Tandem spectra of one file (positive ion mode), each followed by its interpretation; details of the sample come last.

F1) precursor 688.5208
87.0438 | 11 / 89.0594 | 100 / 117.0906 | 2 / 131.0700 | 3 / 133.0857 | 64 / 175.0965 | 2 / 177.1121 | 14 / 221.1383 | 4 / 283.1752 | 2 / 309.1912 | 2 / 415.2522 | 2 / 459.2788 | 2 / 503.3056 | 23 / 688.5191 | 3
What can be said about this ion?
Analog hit: Polidocanol | CCCCCCCCCCCCOCCOCCOCCOCCOCCOCCOCCOCCOCCO | [M+NH4]+ | delta +88.0524 | +C4H8O2. Likely C34H70O12, observed as [M+NH4]+. Treat the relationship as a lead only. Observed at 11.9 min.
Assigned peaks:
  87.0438 = C4H7O2+
  89.0594 = C4H9O2+
  117.0906 = C6H13O2+
  131.0700 = C6H11O3+
  133.0857 = C6H13O3+
  175.0965 = C8H15O4+
  177.1121 = C8H17O4+
  221.1383 = C10H21O5+
  283.1752 = C12H27O7+
  309.1912 = C14H29O7+
  415.2522 = C18H39O10+
  503.3056 = C22H47O12+
  688.5191 = C34H74NO12+ precursor

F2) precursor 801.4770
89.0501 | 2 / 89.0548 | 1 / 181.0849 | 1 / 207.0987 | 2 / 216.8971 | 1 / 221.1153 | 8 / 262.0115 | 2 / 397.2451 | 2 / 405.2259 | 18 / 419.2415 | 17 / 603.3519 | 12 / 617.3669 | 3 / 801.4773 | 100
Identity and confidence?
Level 3: C43H70O12 | [M+Na]+ | Trinactin or isomer | CCC1CC2CCC(O2)C(C)C(=O)OC(CC)CC2CCC(O2)C(C)C(=O)OC(CC)CC2CCC(O2)C(C)C(=O)OC(C)CC2CCC(O2)C(C)C(=O)O1. Belongs to Macrolides and analogues. Observed at 11.9 min.
Assigned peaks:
  207.0987 = C10H16NaO3+
  221.1153 = C11H18NaO3+
  405.2259 = C23H33O6+
  419.2415 = C24H35O6+
  603.3519 = C34H51O9+
  801.4773 = C43H70NaO12+ precursor

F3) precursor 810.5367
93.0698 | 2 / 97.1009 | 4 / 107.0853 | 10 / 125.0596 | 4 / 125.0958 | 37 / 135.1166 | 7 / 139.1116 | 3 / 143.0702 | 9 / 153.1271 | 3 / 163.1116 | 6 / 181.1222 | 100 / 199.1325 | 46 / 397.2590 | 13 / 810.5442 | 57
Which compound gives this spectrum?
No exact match. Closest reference: Trinactin, CCC1CC2CCC(O2)C(C)C(=O)OC(CC)CC2CCC(O2)C(C)C(=O)OC(CC)CC2CCC(O2)C(C)C(=O)OC(C)CC2CCC(O2)C(C)C(=O)O1 ([M+NH4]+ 796.5206), shifted by +14.0157 (+CH2). Likely C44H72O12, observed as [M+NH4]+. The formula is firmer than the structure. Observed at 11.9 min.
Assigned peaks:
  93.0698 = C7H9+
  97.1009 = C7H13+
  107.0853 = C8H11+
  125.0596 = C7H9O2+
  125.0958 = C8H13O+
  135.1166 = C10H15+
  139.1116 = C9H15O+
  143.0702 = C7H11O3+
  153.1271 = C10H17O+
  163.1116 = C11H15O+
  181.1222 = C11H17O2+
  199.1325 = C11H19O3+
  397.2590 = C22H37O6+
  810.5442 = C44H76NO12+ precursor

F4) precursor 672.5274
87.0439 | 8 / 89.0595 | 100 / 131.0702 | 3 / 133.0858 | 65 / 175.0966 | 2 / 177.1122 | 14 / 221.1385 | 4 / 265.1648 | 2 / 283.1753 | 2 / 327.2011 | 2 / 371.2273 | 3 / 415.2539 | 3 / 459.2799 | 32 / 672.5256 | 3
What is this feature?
Likely formula C34H70O11 ([M+NH4]+, ion C34H74NO11+). Class: Organooxygen compounds. Observed at 11.6 min.
Assigned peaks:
  87.0439 = C4H7O2+
  89.0595 = C4H9O2+
  133.0858 = C6H13O3+
  177.1122 = C8H17O4+
  459.2799 = C20H43O11+
  672.5256 = C34H74NO11+ precursor
Candidates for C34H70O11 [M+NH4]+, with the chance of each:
  0.28 CCCCCCCCCCCCCCOCCOCCOCCOCCOCCOCCOCCOCCOCCOCCO
  0.05 CCCCCCCCCCCCC(C)OCCOCCOCCOCCOCCOCCOCCOCCOCCOCCO (in silico)
  0.67 not listed

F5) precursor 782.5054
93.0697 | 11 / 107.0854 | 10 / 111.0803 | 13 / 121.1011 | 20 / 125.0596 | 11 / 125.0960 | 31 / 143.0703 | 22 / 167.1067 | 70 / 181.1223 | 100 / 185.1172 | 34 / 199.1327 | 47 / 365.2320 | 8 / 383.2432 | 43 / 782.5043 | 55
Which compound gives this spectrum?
Dinactin, C42H68O12, [M+NH4]+, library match (level 2). SMILES O=C1OC(C)CC2CCC(O2)C(C)C(=O)OC(CC)CC2CCC(O2)C(C)C(=O)OC(C)CC2CCC(O2)C(C)C(=O)OC(CC)CC2CCC(O2)C1C. Belongs to Phenylpropanoids and polyketides / Macrolides and analogues. Observed at 11.8 min.
Assigned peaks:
  93.0697 = C7H9+
  111.0803 = C7H11O+
  121.1011 = C9H13+
  125.0960 = C8H13O+
  143.0703 = C7H11O3+
  167.1067 = C10H15O2+
  181.1223 = C11H17O2+
  185.1172 = C10H17O3+
  199.1327 = C11H19O3+
  365.2320 = C21H33O5+
  383.2432 = C21H35O6+
  782.5043 = C42H72NO12+ precursor

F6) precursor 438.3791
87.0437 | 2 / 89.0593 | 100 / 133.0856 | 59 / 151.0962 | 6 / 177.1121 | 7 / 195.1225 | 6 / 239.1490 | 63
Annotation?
Likely formula C23H48O6 ([M+NH4]+, ion C23H52NO6+). Class: Organooxygen compounds. Observed at 11.7 min.
Assigned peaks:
  151.0962 = C6H15O4+
  195.1225 = C8H19O5+
  239.1490 = C10H23O6+
Candidates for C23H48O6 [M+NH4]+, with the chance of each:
  0.13 2-[2-[2-[2-(2-tridecoxyethoxy)ethoxy]ethoxy]ethoxy]ethanol, CCCCCCCCCCCCCOCCOCCOCCOCCOCCO
  0.08 CCCCCCCCCCCC(C)OCCOCCOCCOCCOCCO (in silico)
  0.03 CCCCCCCC(CCCCC)OCCOCCOCCOCCOCCO
  0.76 not listed

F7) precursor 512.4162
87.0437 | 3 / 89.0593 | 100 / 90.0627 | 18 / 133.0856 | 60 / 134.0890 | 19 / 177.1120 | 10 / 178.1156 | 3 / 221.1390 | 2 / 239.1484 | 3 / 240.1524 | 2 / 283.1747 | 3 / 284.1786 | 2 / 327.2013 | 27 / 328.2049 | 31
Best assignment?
Likely formula C26H54O8 ([M+NH4]+, ion C26H58NO8+). Class: Organooxygen compounds. Observed at 11.8 min.
Assigned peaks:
  89.0593 = C4H9O2+
  133.0856 = C6H13O3+
  177.1120 = C8H17O4+
  327.2013 = C14H31O8+
Candidates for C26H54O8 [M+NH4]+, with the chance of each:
  0.30 Dodecylheptaglycol, CCCCCCCCCCCCOCCOCCOCCOCCOCCOCCOCCO
  0.05 CCCCCCCCCCC(C)OCCOCCOCCOCCOCCOCCOCCO (in silico)
  0.65 not listed

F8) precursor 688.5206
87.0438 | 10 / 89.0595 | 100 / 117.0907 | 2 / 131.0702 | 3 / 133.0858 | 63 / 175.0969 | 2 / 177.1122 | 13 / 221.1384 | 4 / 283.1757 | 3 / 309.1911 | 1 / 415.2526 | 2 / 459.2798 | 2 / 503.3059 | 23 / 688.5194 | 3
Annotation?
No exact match. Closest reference: Polidocanol, CCCCCCCCCCCCOCCOCCOCCOCCOCCOCCOCCOCCOCCO ([M+NH4]+ 600.4681), shifted by +88.0524 (+C4H8O2). Formula C34H70O12, [M+NH4]+. The scaffold is a hypothesis. Observed at 11.8 min.
Assigned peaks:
  87.0438 = C4H7O2+
  89.0595 = C4H9O2+
  117.0907 = C6H13O2+
  131.0702 = C6H11O3+
  133.0858 = C6H13O3+
  175.0969 = C8H15O4+
  177.1122 = C8H17O4+
  221.1384 = C10H21O5+
  283.1757 = C12H27O7+
  309.1911 = C14H29O7+
  415.2526 = C18H39O10+
  459.2798 = C20H43O11+
  503.3059 = C22H47O12+
  688.5194 = C34H74NO12+ precursor

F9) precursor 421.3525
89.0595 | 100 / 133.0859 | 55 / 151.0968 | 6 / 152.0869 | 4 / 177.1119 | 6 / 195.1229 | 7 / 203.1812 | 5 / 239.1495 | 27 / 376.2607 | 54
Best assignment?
Likely formula C23H48O6 ([M+H]+, ion C23H49O6+). Class: Organooxygen compounds. Observed at 11.8 min.
Assigned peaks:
  151.0968 = C6H15O4+
  195.1229 = C8H19O5+
  239.1495 = C10H23O6+
Candidates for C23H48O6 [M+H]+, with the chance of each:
  0.16 2-[2-[2-[2-(2-tridecoxyethoxy)ethoxy]ethoxy]ethoxy]ethanol, CCCCCCCCCCCCCOCCOCCOCCOCCOCCO
  0.08 CCCCCCCCCCCC(C)OCCOCCOCCOCCOCCO (in silico)
  0.76 not listed

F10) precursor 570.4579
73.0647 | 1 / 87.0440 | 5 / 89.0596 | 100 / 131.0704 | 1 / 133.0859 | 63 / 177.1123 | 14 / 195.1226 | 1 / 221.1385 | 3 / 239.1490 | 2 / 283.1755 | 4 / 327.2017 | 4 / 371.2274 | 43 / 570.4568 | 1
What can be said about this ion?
Likely formula C29H60O9 ([M+NH4]+, ion C29H64NO9+). Class: Organooxygen compounds. Observed at 11.7 min.
Assigned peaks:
  87.0440 = C4H7O2+
  89.0596 = C4H9O2+
  133.0859 = C6H13O3+
  177.1123 = C8H17O4+
  283.1755 = C12H27O7+
  371.2274 = C16H35O9+
  570.4568 = C29H64NO9+ precursor
Candidates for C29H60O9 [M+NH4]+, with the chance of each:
  0.26 CCCCCCCCCCCC(C)OCCOCCOCCOCCOCCOCCOCCOCCO
  0.14 CCCCCCCCCCCCCOCCOCCOCCOCCOCCOCCOCCOCCO
  0.04 CCCCCCCCCCC(CC)OCCOCCOCCOCCOCCOCCOCCOCCO (in silico)
  0.03 CCCCCCC(CCCCCC)OCCOCCOCCOCCOCCOCCOCCOCCO (in silico)
  0.53 not listed

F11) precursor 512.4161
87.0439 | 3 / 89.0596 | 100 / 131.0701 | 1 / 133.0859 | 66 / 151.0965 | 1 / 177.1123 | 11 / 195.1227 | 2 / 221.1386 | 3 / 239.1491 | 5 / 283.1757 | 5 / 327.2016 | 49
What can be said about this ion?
Likely formula C26H54O8 ([M+NH4]+, ion C26H58NO8+). Class: Organooxygen compounds. Observed at 11.7 min.
Assigned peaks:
  89.0596 = C4H9O2+
  133.0859 = C6H13O3+
  177.1123 = C8H17O4+
  239.1491 = C10H23O6+
  283.1757 = C12H27O7+
  327.2016 = C14H31O8+
Candidates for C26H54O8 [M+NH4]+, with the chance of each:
  0.30 Dodecylheptaglycol, CCCCCCCCCCCCOCCOCCOCCOCCOCCOCCOCCO
  0.05 CCCCCCCCCCC(C)OCCOCCOCCOCCOCCOCCOCCO (in silico)
  0.65 not listed

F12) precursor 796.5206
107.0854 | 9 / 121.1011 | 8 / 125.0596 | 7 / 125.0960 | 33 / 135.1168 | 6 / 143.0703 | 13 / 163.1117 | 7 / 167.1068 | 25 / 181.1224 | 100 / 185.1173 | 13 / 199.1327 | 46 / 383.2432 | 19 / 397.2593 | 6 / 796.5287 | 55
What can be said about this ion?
C43H70O12, seen as [M+NH4]+. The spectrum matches Trinactin, O1C(=O)C(C)C2CCC(CC(CC)OC(=O)C(C)C3CCC(CC(CC)OC(=O)C(C)C4CCC(CC(CC)OC(=O)C(C)C5CCC(CC1C)O5)O4)O3)O2 (MSI level 2). Belongs to Phenylpropanoids and polyketides > Macrolides and analogues. Observed at 11.8 min.
Assigned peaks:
  107.0854 = C8H11+
  121.1011 = C9H13+
  125.0960 = C8H13O+
  135.1168 = C10H15+
  143.0703 = C7H11O3+
  163.1117 = C11H15O+
  167.1068 = C10H15O2+
  181.1224 = C11H17O2+
  185.1173 = C10H17O3+
  199.1327 = C11H19O3+
  383.2432 = C21H35O6+
  796.5287 = C43H74NO12+ precursor

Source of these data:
Sample origin: Amycolatopsis japonicum
Acquired on: Orbitrap ID-X
Preparation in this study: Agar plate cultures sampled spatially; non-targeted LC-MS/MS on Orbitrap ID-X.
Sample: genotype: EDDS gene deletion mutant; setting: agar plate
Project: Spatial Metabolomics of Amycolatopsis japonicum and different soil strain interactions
